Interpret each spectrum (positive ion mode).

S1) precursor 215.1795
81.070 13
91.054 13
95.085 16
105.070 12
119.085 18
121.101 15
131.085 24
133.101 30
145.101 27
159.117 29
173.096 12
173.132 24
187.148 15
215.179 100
Ion formula C16H23+; adduct and structure open. RT 617 s.
Peak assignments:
81.070 C6H9+
91.054 C7H7+
95.085 C7H11+
105.070 C8H9+
119.085 C9H11+
121.101 C9H13+
131.085 C10H11+
133.101 C10H13+
145.101 C11H13+
159.117 C12H15+
173.132 C13H17+
187.148 C14H19+
215.179 precursor

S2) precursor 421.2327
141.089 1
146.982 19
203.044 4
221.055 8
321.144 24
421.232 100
Ion C18H39NaO7P+, likely [M+Na]+ of C18H39O7P; structure open. Class: Organic phosphoric acids and derivatives. RT 610 s.
Chance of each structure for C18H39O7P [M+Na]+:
Tri(butoxyethyl)phosphate, CCCCOCCOP(=O)(OCCOCCCC)OCCOCCCC, p=0.17
something else, p=0.83
Peak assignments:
146.982 C2H5NaO4P+
203.044 C6H13NaO4P+
221.055 C6H15NaO5P+
321.144 C12H27NaO6P+
421.232 precursor

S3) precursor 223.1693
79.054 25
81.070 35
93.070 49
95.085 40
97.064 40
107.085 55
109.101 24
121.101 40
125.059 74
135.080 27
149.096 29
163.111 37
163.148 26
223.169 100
Ion formula C14H23O2+; adduct and structure open. RT 590 s.
Peak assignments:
79.054 C6H7+
81.070 C6H9+
93.070 C7H9+
95.085 C7H11+
97.064 C6H9O+
107.085 C8H11+
109.101 C8H13+
121.101 C9H13+
125.059 C7H9O2+
135.080 C9H11O+
149.096 C10H13O+
163.111 C11H15O+
163.148 C12H19+
223.169 precursor

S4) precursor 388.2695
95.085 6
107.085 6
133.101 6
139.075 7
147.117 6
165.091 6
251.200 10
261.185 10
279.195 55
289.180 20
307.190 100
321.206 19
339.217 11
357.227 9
Ion C20H38NO6+, likely [M+NH4]+ of C20H34O6; structure open. RT 589 s.
Peak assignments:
95.085 C7H11+
107.085 C8H11+
133.101 C10H13+
139.075 C8H11O2+
147.117 C11H15+
165.091 C10H13O2+
251.200 C16H27O2+
261.185 C17H25O2+
279.195 C17H27O3+
289.180 C18H25O3+
307.190 C18H27O4+
321.206 C19H29O4+
339.217 C19H31O5+
357.227 C19H33O6+

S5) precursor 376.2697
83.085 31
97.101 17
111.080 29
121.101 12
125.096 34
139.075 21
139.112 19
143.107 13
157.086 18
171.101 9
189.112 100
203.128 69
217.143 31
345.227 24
Ion formula C19H38NO6+; adduct and structure open. RT 622 s.
Peak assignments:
83.085 C6H11+
97.101 C7H13+
111.080 C7H11O+
121.101 C9H13+
125.096 C8H13O+
139.075 C8H11O2+
139.112 C9H15O+
143.107 C8H15O2+
157.086 C8H13O3+
171.101 C9H15O3+
189.112 C9H17O4+
203.128 C10H19O4+
217.143 C11H21O4+
345.227 C18H33O6+

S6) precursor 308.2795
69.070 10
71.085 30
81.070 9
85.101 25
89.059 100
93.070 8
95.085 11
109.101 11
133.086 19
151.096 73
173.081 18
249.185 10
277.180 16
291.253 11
Ion C16H38NO4+, likely [M+NH4]+ of C16H34O4; structure open. Class: Organooxygen compounds. RT 607 s.
Chance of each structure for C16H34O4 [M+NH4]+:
2-[2-(2-decoxyethoxy)ethoxy]ethanol, CCCCCCCCCCOCCOCCOCCO, p=0.11
something else, p=0.89
Peak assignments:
69.070 C5H9+
71.085 C5H11+
81.070 C6H9+
85.101 C6H13+
93.070 C7H9+
95.085 C7H11+
109.101 C8H13+
151.096 C6H15O4+
291.253 C16H35O4+

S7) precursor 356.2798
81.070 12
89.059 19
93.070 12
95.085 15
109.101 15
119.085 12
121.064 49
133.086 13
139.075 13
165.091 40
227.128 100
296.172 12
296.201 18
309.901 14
Ion C20H38NO4+, likely [M+NH4]+ of C20H34O4; structure open. RT 613 s.
Peak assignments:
81.070 C6H9+
93.070 C7H9+
95.085 C7H11+
109.101 C8H13+
119.085 C9H11+
121.064 C8H9O+
139.075 C8H11O2+
165.091 C10H13O2+
227.128 C12H19O4+

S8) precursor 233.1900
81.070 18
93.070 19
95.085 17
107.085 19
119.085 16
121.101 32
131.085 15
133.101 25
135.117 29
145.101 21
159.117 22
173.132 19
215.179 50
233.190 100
Ion formula C16H25O+; adduct and structure open. RT 617 s.
Peak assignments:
81.070 C6H9+
93.070 C7H9+
95.085 C7H11+
107.085 C8H11+
119.085 C9H11+
121.101 C9H13+
131.085 C10H11+
133.101 C10H13+
135.117 C10H15+
145.101 C11H13+
159.117 C12H15+
173.132 C13H17+
215.179 C16H23+
233.190 precursor

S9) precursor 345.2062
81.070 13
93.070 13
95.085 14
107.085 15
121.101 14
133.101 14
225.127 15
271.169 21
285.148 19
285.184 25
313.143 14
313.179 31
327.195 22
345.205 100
Ion formula C21H29O4+; adduct and structure open. RT 593 s.
Peak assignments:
81.070 C6H9+
93.070 C7H9+
95.085 C7H11+
107.085 C8H11+
121.101 C9H13+
133.101 C10H13+
225.127 C16H17O+
271.169 C18H23O2+
285.148 C18H21O3+
285.184 C19H25O2+
313.179 C20H25O3+
327.195 C21H27O3+
345.205 precursor

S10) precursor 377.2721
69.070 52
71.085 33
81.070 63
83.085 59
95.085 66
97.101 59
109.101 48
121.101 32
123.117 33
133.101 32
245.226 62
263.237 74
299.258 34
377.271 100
Best formula C20H40O4S as [M+H]+; not identified further. RT 602 s.
Peak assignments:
69.070 C5H9+
71.085 C5H11+
81.070 C6H9+
83.085 C6H11+
95.085 C7H11+
97.101 C7H13+
109.101 C8H13+
121.101 C9H13+
123.117 C9H15+
133.101 C10H13+
245.226 C18H29+
263.237 C18H31O+
299.258 C18H35O3+
377.271 precursor

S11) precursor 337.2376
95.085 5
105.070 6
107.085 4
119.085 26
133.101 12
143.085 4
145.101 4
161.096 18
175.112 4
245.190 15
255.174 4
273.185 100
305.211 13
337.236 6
Ion formula C20H33O4+; adduct and structure open. RT 597 s.
Peak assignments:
95.085 C7H11+
105.070 C8H9+
119.085 C9H11+
133.101 C10H13+
143.085 C11H11+
161.096 C11H13O+
245.190 C17H25O+
255.174 C18H23O+
273.185 C18H25O2+
305.211 C19H29O3+
337.236 precursor

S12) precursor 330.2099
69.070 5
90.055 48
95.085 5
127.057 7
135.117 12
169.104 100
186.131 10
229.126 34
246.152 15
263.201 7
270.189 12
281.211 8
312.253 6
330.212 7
Ion C17H32NO3S+, likely [M+H]+ of C17H31NO3S; structure open. RT 612 s.
Peak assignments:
69.070 C5H9+
90.055 C3H8NO2+
95.085 C7H11+
127.057 C7H11S+
135.117 C10H15+
169.104 C10H17S+
186.131 C10H20NS+
229.126 C12H21O2S+
246.152 C12H24NO2S+
263.201 C17H27O2+
270.189 C15H28NOS+
281.211 C17H29O3+
330.212 precursor

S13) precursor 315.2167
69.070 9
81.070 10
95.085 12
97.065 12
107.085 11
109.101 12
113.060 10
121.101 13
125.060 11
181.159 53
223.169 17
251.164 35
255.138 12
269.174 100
Ion C17H31O5+, likely [M+H]+ of C17H30O5; structure open. RT 590 s.
Peak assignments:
69.070 C5H9+
81.070 C6H9+
95.085 C7H11+
97.065 C6H9O+
107.085 C8H11+
109.101 C8H13+
113.060 C6H9O2+
121.101 C9H13+
125.060 C7H9O2+
181.159 C12H21O+
223.169 C14H23O2+
251.164 C15H23O3+
269.174 C15H25O4+

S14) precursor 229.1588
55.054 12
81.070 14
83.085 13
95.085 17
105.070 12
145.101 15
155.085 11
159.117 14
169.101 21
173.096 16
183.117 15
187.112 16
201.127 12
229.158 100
Ion formula C16H21O+; adduct and structure open. RT 595 s.
Peak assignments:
55.054 C4H7+
81.070 C6H9+
83.085 C6H11+
95.085 C7H11+
105.070 C8H9+
145.101 C11H13+
155.085 C12H11+
159.117 C12H15+
169.101 C13H13+
173.096 C12H13O+
183.117 C14H15+
187.112 C13H15O+
201.127 C14H17O+
229.158 precursor

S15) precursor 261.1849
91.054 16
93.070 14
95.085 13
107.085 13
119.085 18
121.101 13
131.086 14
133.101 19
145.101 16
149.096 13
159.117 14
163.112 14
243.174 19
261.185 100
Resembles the [M+H-H2O]+ spectrum of Walleminone (C=C1CC(O)C(O)C(C)C(=O)CC2C1CC2(C)C, m/z 235.1693); the precursor differs by +C2H2. 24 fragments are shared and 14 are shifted. That gives C17H25O2+. Likely change: C2H2 more (two carbons and a double bond). Treat the relationship as a lead only. RT 615 s.
Peak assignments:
91.054 C7H7+
93.070 C7H9+
95.085 C7H11+
107.085 C8H11+
119.085 C9H11+
121.101 C9H13+
131.086 C10H11+
133.101 C10H13+
145.101 C11H13+
149.096 C10H13O+
159.117 C12H15+
163.112 C11H15O+
243.174 C17H23O+
261.185 precursor

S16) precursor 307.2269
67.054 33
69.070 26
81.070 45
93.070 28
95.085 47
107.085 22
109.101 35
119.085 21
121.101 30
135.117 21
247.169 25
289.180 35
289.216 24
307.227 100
Ion formula C19H31O3+; adduct and structure open. RT 596 s.
Peak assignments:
67.054 C5H7+
69.070 C5H9+
81.070 C6H9+
93.070 C7H9+
95.085 C7H11+
107.085 C8H11+
109.101 C8H13+
119.085 C9H11+
121.101 C9H13+
135.117 C10H15+
247.169 C16H23O2+
289.216 C19H29O2+
307.227 precursor

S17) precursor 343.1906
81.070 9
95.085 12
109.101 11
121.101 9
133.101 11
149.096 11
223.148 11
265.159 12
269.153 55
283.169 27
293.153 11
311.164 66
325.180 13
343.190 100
Ion formula C21H27O4+; adduct and structure open. RT 602 s.
Peak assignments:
81.070 C6H9+
95.085 C7H11+
109.101 C8H13+
121.101 C9H13+
133.101 C10H13+
149.096 C10H13O+
223.148 C17H19+
265.159 C19H21O+
269.153 C18H21O2+
283.169 C19H23O2+
293.153 C20H21O2+
311.164 C20H23O3+
325.180 C21H25O3+
343.190 precursor

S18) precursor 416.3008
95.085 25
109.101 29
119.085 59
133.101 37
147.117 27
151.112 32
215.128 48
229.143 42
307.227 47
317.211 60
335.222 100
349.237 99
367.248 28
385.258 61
Ion formula C22H42NO6+; adduct and structure open. RT 623 s.
Peak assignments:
95.085 C7H11+
109.101 C8H13+
119.085 C9H11+
133.101 C10H13+
147.117 C11H15+
151.112 C10H15O+
215.128 C11H19O4+
229.143 C12H21O4+
307.227 C19H31O3+
317.211 C20H29O3+
335.222 C20H31O4+
349.237 C21H33O4+
367.248 C21H35O5+
385.258 C21H37O6+

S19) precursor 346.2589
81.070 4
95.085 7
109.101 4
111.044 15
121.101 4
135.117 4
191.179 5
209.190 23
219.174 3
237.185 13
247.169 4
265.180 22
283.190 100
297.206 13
Ion C18H36NO5+, likely [M+NH4]+ of C18H32O5; structure open. RT 618 s.
Peak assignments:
95.085 C7H11+
111.044 C6H7O2+
121.101 C9H13+
209.190 C14H25O+
237.185 C15H25O2+
265.180 C16H25O3+
283.190 C16H27O4+
297.206 C17H29O4+

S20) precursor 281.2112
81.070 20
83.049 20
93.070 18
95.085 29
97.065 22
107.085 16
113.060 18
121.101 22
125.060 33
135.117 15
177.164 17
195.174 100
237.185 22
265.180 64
Tentative composition C17H29O3+. RT 609 s.
Peak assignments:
81.070 C6H9+
83.049 C5H7O+
93.070 C7H9+
95.085 C7H11+
97.065 C6H9O+
107.085 C8H11+
113.060 C6H9O2+
121.101 C9H13+
125.060 C7H9O2+
135.117 C10H15+
177.164 C13H21+
195.174 C13H23O+
237.185 C15H25O2+
265.180 C16H25O3+

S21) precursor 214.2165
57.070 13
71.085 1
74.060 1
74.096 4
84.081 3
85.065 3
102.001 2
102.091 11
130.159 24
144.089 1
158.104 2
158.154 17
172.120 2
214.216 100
Ion C13H28NO+, likely [M+H]+ of C13H27NO; structure open. RT 598 s.
Chance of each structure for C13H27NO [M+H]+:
N,N-dibutylpentanamide, CCCCC(=O)N(CCCC)CCCC, p=0.17
something else, p=0.83
Peak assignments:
57.070 C4H9+
74.096 C4H12N+
84.081 C5H10N+
85.065 C5H9O+
102.091 C5H12NO+
130.159 C8H20N+
158.154 C9H20NO+
214.216 precursor

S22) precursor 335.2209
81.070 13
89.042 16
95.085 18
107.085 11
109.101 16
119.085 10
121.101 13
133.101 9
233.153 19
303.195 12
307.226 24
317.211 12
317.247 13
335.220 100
Tentative composition C20H31O4+. Co-elutes with S18, which gives this ion as a fragment: possibly formed in the source. RT 622 s.
Peak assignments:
81.070 C6H9+
95.085 C7H11+
107.085 C8H11+
109.101 C8H13+
119.085 C9H11+
121.101 C9H13+
133.101 C10H13+
233.153 C15H21O2+
303.195 C19H27O3+
307.226 C19H31O3+
317.211 C20H29O3+
335.220 precursor

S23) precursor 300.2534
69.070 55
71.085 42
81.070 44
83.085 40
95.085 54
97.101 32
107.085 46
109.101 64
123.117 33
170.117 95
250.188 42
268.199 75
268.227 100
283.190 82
Ion formula C17H34NO3+; adduct and structure open. RT 593 s.
Peak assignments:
69.070 C5H9+
71.085 C5H11+
81.070 C6H9+
83.085 C6H11+
95.085 C7H11+
97.101 C7H13+
107.085 C8H11+
109.101 C8H13+
123.117 C9H15+
170.117 C9H16NO2+
268.227 C16H30NO2+

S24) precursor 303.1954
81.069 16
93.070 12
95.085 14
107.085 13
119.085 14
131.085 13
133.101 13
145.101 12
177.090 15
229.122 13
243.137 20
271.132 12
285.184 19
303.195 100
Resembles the [M+H-H2O]+ spectrum of 7-hydroxy-10-(hydroxymethyl)-4,8,11,15-tetramethylbicyclo[11.2.0]pentadeca-4,8,14-trien-6-one (CC1=CC(=O)C(O)C(C)=CC(CO)C(C)CC2C=C(C)C2CC1, m/z 301.2162); the precursor differs by +O -CH2. (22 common, 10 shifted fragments) Ion formula C19H27O3+. The scaffold is a hypothesis. RT 592 s.
Peak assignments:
81.069 C6H9+
93.070 C7H9+
95.085 C7H11+
107.085 C8H11+
119.085 C9H11+
131.085 C10H11+
133.101 C10H13+
145.101 C11H13+
177.090 C11H13O2+
229.122 C15H17O2+
243.137 C16H19O2+
285.184 C19H25O2+
303.195 precursor

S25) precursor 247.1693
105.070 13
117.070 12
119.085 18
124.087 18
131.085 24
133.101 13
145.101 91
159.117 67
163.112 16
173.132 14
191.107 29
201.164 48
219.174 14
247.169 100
Ion formula C16H23O2+; adduct and structure open. RT 603 s.
Peak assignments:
105.070 C8H9+
117.070 C9H9+
119.085 C9H11+
131.085 C10H11+
133.101 C10H13+
145.101 C11H13+
159.117 C12H15+
163.112 C11H15O+
173.132 C13H17+
191.107 C12H15O2+
201.164 C15H21+
219.174 C15H23O+
247.169 precursor

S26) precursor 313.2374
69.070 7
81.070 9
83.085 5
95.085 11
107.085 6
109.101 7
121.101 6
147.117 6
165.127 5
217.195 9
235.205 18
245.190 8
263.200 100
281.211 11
Ion C18H33O4+, likely [M+H]+ of C18H32O4; structure open. RT 621 s.
Peak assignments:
69.070 C5H9+
81.070 C6H9+
83.085 C6H11+
95.085 C7H11+
107.085 C8H11+
109.101 C8H13+
121.101 C9H13+
147.117 C11H15+
165.127 C11H17O+
217.195 C16H25+
235.205 C16H27O+
245.190 C17H25O+
263.200 C17H27O2+
281.211 C17H29O3+

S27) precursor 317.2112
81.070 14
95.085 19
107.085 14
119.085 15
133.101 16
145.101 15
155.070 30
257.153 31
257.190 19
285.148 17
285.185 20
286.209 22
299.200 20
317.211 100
Ion formula C20H29O3+; adduct and structure open. RT 615 s.
Peak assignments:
81.070 C6H9+
95.085 C7H11+
107.085 C8H11+
119.085 C9H11+
133.101 C10H13+
145.101 C11H13+
155.070 C8H11O3+
257.153 C17H21O2+
257.190 C18H25O+
285.185 C19H25O2+
299.200 C20H27O2+
317.211 precursor

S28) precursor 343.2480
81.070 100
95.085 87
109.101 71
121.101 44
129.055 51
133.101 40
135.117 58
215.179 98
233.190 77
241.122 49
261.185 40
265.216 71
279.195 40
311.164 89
Ion C19H35O5+, likely [M+H]+ of C19H34O5; structure open. Class: Fatty Acyls. RT 616 s.
Peak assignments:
81.070 C6H9+
95.085 C7H11+
109.101 C8H13+
121.101 C9H13+
129.055 C6H9O3+
133.101 C10H13+
135.117 C10H15+
215.179 C16H23+
233.190 C16H25O+
261.185 C17H25O2+
265.216 C17H29O2+
279.195 C17H27O3+

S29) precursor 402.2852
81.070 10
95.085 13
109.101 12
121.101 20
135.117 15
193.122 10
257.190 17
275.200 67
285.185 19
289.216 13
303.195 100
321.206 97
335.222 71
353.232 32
Ion C21H40NO6+, likely [M+NH4]+ of C21H36O6; structure open. RT 589 s.
Peak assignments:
81.070 C6H9+
95.085 C7H11+
109.101 C8H13+
121.101 C9H13+
135.117 C10H15+
193.122 C12H17O2+
257.190 C18H25O+
275.200 C18H27O2+
285.185 C19H25O2+
289.216 C19H29O2+
303.195 C19H27O3+
321.206 C19H29O4+
335.222 C20H31O4+
353.232 C20H33O5+

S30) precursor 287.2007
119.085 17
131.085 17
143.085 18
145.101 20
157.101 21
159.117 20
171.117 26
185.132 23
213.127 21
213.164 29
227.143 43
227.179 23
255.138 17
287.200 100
Ion formula C19H27O2+; adduct and structure open. RT 606 s.
Peak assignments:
119.085 C9H11+
131.085 C10H11+
143.085 C11H11+
145.101 C11H13+
157.101 C12H13+
159.117 C12H15+
171.117 C13H15+
185.132 C14H17+
213.127 C15H17O+
213.164 C16H21+
227.143 C16H19O+
227.179 C17H23+
287.200 precursor

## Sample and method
Mass spectrometer: Orbitrap Fusion Lumos
Study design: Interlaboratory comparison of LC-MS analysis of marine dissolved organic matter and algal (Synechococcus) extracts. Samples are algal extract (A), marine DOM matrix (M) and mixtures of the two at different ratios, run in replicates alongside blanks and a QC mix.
Sample: material: algal extract mixed with marine dissolved organic matter; method: positive mode, MS2, Orbitrap Fusion Lumos
Dataset: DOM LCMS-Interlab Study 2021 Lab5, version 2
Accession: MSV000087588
